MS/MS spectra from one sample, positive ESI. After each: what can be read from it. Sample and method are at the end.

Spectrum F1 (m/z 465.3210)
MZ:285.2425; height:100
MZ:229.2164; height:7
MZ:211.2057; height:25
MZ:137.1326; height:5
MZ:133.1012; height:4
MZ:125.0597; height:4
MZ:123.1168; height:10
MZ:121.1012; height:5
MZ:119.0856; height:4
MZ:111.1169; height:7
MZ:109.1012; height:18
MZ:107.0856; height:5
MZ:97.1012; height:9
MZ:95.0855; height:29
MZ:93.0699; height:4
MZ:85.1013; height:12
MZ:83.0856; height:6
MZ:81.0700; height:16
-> Ion formula probably C27H45O6+. RT 10.2 min.
Peak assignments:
- 285.2425 = C17H33O3+
- 229.2164 = C14H29O2+
- 211.2057 = C14H27O+
- 137.1326 = C10H17+
- 133.1012 = C10H13+
- 125.0597 = C7H9O2+
- 123.1168 = C9H15+
- 121.1012 = C9H13+
- 119.0856 = C9H11+
- 111.1169 = C8H15+
- 109.1012 = C8H13+
- 107.0856 = C8H11+
- 97.1012 = C7H13+
- 95.0855 = C7H11+
- 93.0699 = C7H9+
- 85.1013 = C6H13+
- 83.0856 = C6H11+
- 81.0700 = C6H9+

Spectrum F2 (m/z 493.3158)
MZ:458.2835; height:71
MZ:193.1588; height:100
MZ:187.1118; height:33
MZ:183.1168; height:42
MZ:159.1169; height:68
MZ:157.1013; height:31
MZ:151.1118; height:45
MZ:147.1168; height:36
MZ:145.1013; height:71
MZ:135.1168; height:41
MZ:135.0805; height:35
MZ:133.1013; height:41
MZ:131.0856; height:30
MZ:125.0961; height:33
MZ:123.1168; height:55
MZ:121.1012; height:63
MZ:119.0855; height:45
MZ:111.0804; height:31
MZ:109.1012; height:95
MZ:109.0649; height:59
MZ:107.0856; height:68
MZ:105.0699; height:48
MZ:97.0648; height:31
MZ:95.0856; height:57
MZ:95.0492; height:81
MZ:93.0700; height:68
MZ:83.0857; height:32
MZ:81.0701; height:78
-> Ion formula C28H45O7+; adduct and structure open. RT 10.3 min.
Peak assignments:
- 193.1588 = C13H21O+
- 187.1118 = C13H15O+
- 183.1168 = C14H15+
- 159.1169 = C12H15+
- 157.1013 = C12H13+
- 151.1118 = C10H15O+
- 147.1168 = C11H15+
- 145.1013 = C11H13+
- 135.1168 = C10H15+
- 135.0805 = C9H11O+
- 133.1013 = C10H13+
- 131.0856 = C10H11+
- 125.0961 = C8H13O+
- 123.1168 = C9H15+
- 121.1012 = C9H13+
- 119.0855 = C9H11+
- 111.0804 = C7H11O+
- 109.1012 = C8H13+
- 109.0649 = C7H9O+
- 107.0856 = C8H11+
- 105.0699 = C8H9+
- 97.0648 = C6H9O+
- 95.0856 = C7H11+
- 95.0492 = C6H7O+
- 93.0700 = C7H9+
- 83.0857 = C6H11+
- 81.0701 = C6H9+

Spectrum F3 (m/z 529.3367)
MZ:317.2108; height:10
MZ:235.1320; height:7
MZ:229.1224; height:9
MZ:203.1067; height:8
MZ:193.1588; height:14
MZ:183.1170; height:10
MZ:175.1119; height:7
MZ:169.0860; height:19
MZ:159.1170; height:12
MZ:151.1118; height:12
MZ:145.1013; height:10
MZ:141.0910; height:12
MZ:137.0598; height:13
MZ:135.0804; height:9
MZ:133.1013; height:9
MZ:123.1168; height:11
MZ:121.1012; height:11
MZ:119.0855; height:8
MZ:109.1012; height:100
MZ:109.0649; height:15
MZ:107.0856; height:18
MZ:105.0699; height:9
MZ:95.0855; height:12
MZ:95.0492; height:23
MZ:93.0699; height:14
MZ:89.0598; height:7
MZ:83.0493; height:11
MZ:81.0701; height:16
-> Ion formula C28H49O9+; adduct and structure open. Another ion of the same compound would help confirm this. RT 10.3 min.
Peak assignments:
- 235.1320 = C14H19O3+
- 229.1224 = C15H17O2+
- 203.1067 = C13H15O2+
- 193.1588 = C13H21O+
- 183.1170 = C14H15+
- 175.1119 = C12H15O+
- 169.0860 = C9H13O3+
- 159.1170 = C12H15+
- 151.1118 = C10H15O+
- 145.1013 = C11H13+
- 141.0910 = C8H13O2+
- 137.0598 = C8H9O2+
- 135.0804 = C9H11O+
- 133.1013 = C10H13+
- 123.1168 = C9H15+
- 121.1012 = C9H13+
- 119.0855 = C9H11+
- 109.1012 = C8H13+
- 109.0649 = C7H9O+
- 107.0856 = C8H11+
- 105.0699 = C8H9+
- 95.0855 = C7H11+
- 95.0492 = C6H7O+
- 93.0699 = C7H9+
- 89.0598 = C4H9O2+
- 83.0493 = C5H7O+
- 81.0701 = C6H9+

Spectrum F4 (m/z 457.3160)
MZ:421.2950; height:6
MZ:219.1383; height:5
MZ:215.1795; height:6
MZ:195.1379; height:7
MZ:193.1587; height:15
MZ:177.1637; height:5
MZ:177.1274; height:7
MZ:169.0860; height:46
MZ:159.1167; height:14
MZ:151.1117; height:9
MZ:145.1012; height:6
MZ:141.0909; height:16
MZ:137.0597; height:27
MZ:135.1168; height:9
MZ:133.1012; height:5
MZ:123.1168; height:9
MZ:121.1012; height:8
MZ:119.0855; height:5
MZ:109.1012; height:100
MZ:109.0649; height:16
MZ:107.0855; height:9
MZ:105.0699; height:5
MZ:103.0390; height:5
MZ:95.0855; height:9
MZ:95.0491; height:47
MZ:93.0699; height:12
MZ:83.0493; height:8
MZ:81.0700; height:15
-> Ion formula probably C25H45O7+. RT 10.3 min.
Peak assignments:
- 421.2950 = C25H41O5+ loss of 2 H2O
- 219.1383 = C14H19O2+
- 215.1795 = C16H23+
- 195.1379 = C12H19O2+
- 193.1587 = C13H21O+
- 177.1637 = C13H21+
- 177.1274 = C12H17O+
- 169.0860 = C9H13O3+
- 159.1167 = C12H15+
- 151.1117 = C10H15O+
- 145.1012 = C11H13+
- 141.0909 = C8H13O2+
- 137.0597 = C8H9O2+
- 135.1168 = C10H15+
- 133.1012 = C10H13+
- 123.1168 = C9H15+
- 121.1012 = C9H13+
- 119.0855 = C9H11+
- 109.1012 = C8H13+
- 109.0649 = C7H9O+
- 107.0855 = C8H11+
- 105.0699 = C8H9+
- 103.0390 = C4H7O3+
- 95.0855 = C7H11+
- 95.0491 = C6H7O+
- 93.0699 = C7H9+
- 83.0493 = C5H7O+
- 81.0700 = C6H9+

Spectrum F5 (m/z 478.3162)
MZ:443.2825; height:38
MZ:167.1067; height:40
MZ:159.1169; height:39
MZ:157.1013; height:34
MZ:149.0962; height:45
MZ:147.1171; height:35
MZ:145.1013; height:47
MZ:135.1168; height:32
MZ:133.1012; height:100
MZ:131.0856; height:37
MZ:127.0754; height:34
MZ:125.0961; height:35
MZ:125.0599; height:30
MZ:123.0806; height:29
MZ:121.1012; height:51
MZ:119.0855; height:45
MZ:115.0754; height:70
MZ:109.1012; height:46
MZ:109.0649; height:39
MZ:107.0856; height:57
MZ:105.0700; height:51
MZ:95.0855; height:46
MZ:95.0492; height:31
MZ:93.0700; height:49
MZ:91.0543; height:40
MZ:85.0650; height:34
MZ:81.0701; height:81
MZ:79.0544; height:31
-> Ion C27H44NO6+, likely [M+NH4]+ of C27H40O6; structure open. RT 10.5 min.
Peak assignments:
- 167.1067 = C10H15O2+
- 159.1169 = C12H15+
- 157.1013 = C12H13+
- 149.0962 = C10H13O+
- 147.1171 = C11H15+
- 145.1013 = C11H13+
- 135.1168 = C10H15+
- 133.1012 = C10H13+
- 131.0856 = C10H11+
- 127.0754 = C7H11O2+
- 125.0961 = C8H13O+
- 125.0599 = C7H9O2+
- 123.0806 = C8H11O+
- 121.1012 = C9H13+
- 119.0855 = C9H11+
- 115.0754 = C6H11O2+
- 109.1012 = C8H13+
- 109.0649 = C7H9O+
- 107.0856 = C8H11+
- 105.0700 = C8H9+
- 95.0855 = C7H11+
- 95.0492 = C6H7O+
- 93.0700 = C7H9+
- 91.0543 = C7H7+
- 85.0650 = C5H9O+
- 81.0701 = C6H9+
- 79.0544 = C6H7+

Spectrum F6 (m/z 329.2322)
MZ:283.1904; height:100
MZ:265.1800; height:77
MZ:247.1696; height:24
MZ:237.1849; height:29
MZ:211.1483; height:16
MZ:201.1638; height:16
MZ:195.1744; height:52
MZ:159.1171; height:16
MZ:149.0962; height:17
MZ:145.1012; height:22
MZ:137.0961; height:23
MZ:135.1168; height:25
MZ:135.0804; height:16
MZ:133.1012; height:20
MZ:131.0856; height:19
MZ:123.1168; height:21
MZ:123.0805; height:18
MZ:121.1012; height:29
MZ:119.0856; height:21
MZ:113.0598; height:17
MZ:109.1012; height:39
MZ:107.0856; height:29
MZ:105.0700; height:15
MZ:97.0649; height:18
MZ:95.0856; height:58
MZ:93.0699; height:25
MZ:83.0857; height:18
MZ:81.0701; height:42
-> Ion C18H33O5+, likely [M+H]+ of C18H32O5; structure open. RT 10.5 min.
Peak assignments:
- 283.1904 = C16H27O4+ loss of C2H6O
- 265.1800 = C16H25O3+ loss of C2H8O2
- 247.1696 = C16H23O2+ loss of C2H10O3
- 237.1849 = C15H25O2+ loss of C3H8O3
- 211.1483 = C16H19+
- 201.1638 = C15H21+
- 195.1744 = C13H23O+
- 159.1171 = C12H15+
- 149.0962 = C10H13O+
- 145.1012 = C11H13+
- 137.0961 = C9H13O+
- 135.1168 = C10H15+
- 135.0804 = C9H11O+
- 133.1012 = C10H13+
- 131.0856 = C10H11+
- 123.1168 = C9H15+
- 123.0805 = C8H11O+
- 121.1012 = C9H13+
- 119.0856 = C9H11+
- 113.0598 = C6H9O2+
- 109.1012 = C8H13+
- 107.0856 = C8H11+
- 105.0700 = C8H9+
- 97.0649 = C6H9O+
- 95.0856 = C7H11+
- 93.0699 = C7H9+
- 83.0857 = C6H11+
- 81.0701 = C6H9+

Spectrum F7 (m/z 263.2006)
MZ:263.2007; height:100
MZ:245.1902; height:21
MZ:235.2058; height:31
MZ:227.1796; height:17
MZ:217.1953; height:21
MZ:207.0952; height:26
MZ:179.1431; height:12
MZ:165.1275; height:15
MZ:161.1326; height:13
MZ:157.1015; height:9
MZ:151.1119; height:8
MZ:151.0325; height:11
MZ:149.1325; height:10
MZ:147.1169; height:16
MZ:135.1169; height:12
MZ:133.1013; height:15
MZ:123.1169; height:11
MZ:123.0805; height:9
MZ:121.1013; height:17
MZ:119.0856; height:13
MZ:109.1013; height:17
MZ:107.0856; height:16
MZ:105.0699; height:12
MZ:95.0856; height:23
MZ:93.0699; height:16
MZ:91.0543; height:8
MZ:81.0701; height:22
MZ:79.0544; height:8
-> Ion formula C17H27O2+; adduct and structure open. RT 10.6 min.
Peak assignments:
- 263.2007 = precursor
- 245.1902 = C17H25O+ loss of H2O
- 235.2058 = C16H27O+ loss of CO
- 227.1796 = C17H23+ loss of 2 H2O
- 217.1953 = C16H25+ loss of CH2O2
- 179.1431 = C12H19O+ loss of C5H8O
- 165.1275 = C11H17O+ loss of C6H10O
- 161.1326 = C12H17+
- 151.1119 = C10H15O+
- 149.1325 = C11H17+
- 147.1169 = C11H15+
- 135.1169 = C10H15+
- 133.1013 = C10H13+
- 123.1169 = C9H15+
- 123.0805 = C8H11O+
- 121.1013 = C9H13+
- 119.0856 = C9H11+
- 109.1013 = C8H13+
- 107.0856 = C8H11+
- 105.0699 = C8H9+
- 95.0856 = C7H11+
- 93.0699 = C7H9+
- 91.0543 = C7H7+
- 81.0701 = C6H9+
- 79.0544 = C6H7+

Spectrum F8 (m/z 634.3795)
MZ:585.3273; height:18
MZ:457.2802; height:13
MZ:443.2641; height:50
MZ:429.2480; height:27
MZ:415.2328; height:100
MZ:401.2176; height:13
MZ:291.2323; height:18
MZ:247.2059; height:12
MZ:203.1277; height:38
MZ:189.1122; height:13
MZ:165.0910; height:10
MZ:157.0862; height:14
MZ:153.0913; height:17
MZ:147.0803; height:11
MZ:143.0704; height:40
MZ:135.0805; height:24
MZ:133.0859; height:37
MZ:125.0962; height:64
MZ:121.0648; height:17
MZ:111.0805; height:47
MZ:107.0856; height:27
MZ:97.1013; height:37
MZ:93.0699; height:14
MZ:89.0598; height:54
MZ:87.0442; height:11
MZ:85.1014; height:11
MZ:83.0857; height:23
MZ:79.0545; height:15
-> Ion C31H56NO12+, likely [M+NH4]+ of C31H52O12; structure open. RT 10.8 min.
Peak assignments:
- 585.3273 = C30H49O11+ loss of CH7NO
- 457.2802 = C24H41O8+
- 443.2641 = C23H39O8+
- 429.2480 = C22H37O8+
- 415.2328 = C21H35O8+
- 401.2176 = C20H33O8+
- 291.2323 = C19H31O2+
- 247.2059 = C17H27O+
- 203.1277 = C10H19O4+
- 189.1122 = C9H17O4+
- 165.0910 = C10H13O2+
- 157.0862 = C8H13O3+
- 153.0913 = C9H13O2+
- 147.0803 = C10H11O+
- 143.0704 = C7H11O3+
- 135.0805 = C9H11O+
- 133.0859 = C6H13O3+
- 125.0962 = C8H13O+
- 121.0648 = C8H9O+
- 111.0805 = C7H11O+
- 107.0856 = C8H11+
- 97.1013 = C7H13+
- 93.0699 = C7H9+
- 89.0598 = C4H9O2+
- 87.0442 = C4H7O2+
- 85.1014 = C6H13+
- 83.0857 = C6H11+
- 79.0545 = C6H7+

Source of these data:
Mass spectrometer: Q Exactive
Study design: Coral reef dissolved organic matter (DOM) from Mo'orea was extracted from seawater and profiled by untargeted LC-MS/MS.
Run type: standard
Method: Q Exactive LC-MS/MS, PPL extract
Study: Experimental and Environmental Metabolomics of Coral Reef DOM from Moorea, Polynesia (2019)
